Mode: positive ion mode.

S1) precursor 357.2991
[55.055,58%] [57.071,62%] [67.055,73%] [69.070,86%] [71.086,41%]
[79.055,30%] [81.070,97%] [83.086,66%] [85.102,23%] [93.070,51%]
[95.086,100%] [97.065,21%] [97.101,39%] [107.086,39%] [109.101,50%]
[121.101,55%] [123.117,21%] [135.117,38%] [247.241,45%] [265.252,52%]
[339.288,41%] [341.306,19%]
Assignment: [M+H]+ of MG 18:1, C21H40O4. Estimated probability 0.96. RT = 2 s.
Annotated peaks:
- 55.055 C4H7+
- 57.071 C4H9+
- 67.055 C5H7+
- 69.070 C5H9+
- 71.086 C5H11+
- 79.055 C6H7+
- 81.070 C6H9+
- 83.086 C6H11+
- 85.102 C6H13+
- 93.070 C7H9+
- 95.086 C7H11+
- 97.065 C6H9O+
- 97.101 C7H13+
- 107.086 C8H11+
- 109.101 C8H13+
- 121.101 C9H13+
- 123.117 C9H15+
- 135.117 C10H15+
- 247.241 C18H31+

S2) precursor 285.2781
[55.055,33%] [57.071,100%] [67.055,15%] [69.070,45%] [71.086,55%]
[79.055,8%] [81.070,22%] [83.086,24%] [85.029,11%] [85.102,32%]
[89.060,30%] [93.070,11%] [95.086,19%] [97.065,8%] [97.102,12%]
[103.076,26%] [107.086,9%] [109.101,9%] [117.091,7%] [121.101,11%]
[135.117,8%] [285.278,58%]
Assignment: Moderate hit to Methyl heptadecanoate, CCCCCCCCCCCCCCCCC(=O)OC; C18H36O2 as [M+H]+. The formula is firmer than the structure. Branching and double-bond position are not determined by this spectrum. Belongs to Lipids and lipid-like molecules / Fatty Acyls. RT = 2 s.
Annotated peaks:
- 57.071 C4H9+
- 67.055 C5H7+
- 69.070 C5H9+
- 71.086 C5H11+
- 81.070 C6H9+
- 83.086 C6H11+
- 95.086 C7H11+
- 103.076 C5H11O2+
- 285.278 C18H37O2+ (precursor)

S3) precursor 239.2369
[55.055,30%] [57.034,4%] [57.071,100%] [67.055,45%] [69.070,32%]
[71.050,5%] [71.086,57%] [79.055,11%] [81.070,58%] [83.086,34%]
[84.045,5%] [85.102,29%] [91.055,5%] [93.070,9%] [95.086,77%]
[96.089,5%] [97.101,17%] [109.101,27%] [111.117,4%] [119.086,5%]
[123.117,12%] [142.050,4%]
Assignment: Composition C16H31O+; not identified further. Class: Fatty Acyls. Estimated probability 1.00. RT = 3 s.
Annotated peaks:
- 55.055 C4H7+
- 57.034 C3H5O+
- 57.071 C4H9+
- 67.055 C5H7+
- 69.070 C5H9+
- 71.050 C4H7O+
- 71.086 C5H11+
- 79.055 C6H7+
- 81.070 C6H9+
- 83.086 C6H11+
- 85.102 C6H13+
- 93.070 C7H9+
- 95.086 C7H11+
- 97.101 C7H13+
- 109.101 C8H13+
- 123.117 C9H15+

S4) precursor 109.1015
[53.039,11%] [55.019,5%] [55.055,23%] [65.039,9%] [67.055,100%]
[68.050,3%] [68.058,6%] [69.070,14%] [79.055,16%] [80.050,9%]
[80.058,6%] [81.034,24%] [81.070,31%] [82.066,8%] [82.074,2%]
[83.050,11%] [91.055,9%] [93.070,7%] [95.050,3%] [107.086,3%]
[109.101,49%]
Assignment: Composition C8H13+; not identified further. May be an in-source fragment. Estimated probability 1.00. RT = 2 s.
Annotated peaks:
- 53.039 C4H5+ (loss of C4H8)
- 55.055 C4H7+ (loss of C4H6)
- 65.039 C5H5+ (loss of C3H8)
- 67.055 C5H7+ (loss of C3H6)
- 69.070 C5H9+ (loss of C3H4)
- 79.055 C6H7+ (loss of C2H6)
- 81.070 C6H9+ (loss of C2H4)
- 93.070 C7H9+ (loss of CH4)
- 109.101 C8H13+ (precursor)

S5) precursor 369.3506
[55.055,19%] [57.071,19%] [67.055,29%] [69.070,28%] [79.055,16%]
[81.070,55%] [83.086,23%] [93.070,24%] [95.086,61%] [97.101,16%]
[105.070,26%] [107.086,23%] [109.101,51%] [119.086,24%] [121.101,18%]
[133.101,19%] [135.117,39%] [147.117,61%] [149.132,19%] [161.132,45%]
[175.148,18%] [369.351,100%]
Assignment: Composition C27H45+; not identified further. Class: Steroids and steroid derivatives. Estimated probability 1.00. RT = 1 s.
Annotated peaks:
- 55.055 C4H7+
- 57.071 C4H9+
- 67.055 C5H7+
- 69.070 C5H9+
- 79.055 C6H7+
- 81.070 C6H9+
- 83.086 C6H11+
- 93.070 C7H9+
- 95.086 C7H11+
- 97.101 C7H13+
- 105.070 C8H9+
- 107.086 C8H11+
- 109.101 C8H13+
- 119.086 C9H11+
- 121.101 C9H13+
- 133.101 C10H13+
- 135.117 C10H15+
- 147.117 C11H15+
- 149.132 C11H17+
- 161.132 C12H17+
- 175.148 C13H19+
- 369.351 C27H45+ (precursor)

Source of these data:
Species: Mus musculus
Instrument: Q Exactive Plus
Treatment: uninfected, no treatment
Method: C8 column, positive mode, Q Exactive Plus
Time: 17 days after infection
Strain: C3H/HeJ
Material: oesophagus
Health: healthy
Project: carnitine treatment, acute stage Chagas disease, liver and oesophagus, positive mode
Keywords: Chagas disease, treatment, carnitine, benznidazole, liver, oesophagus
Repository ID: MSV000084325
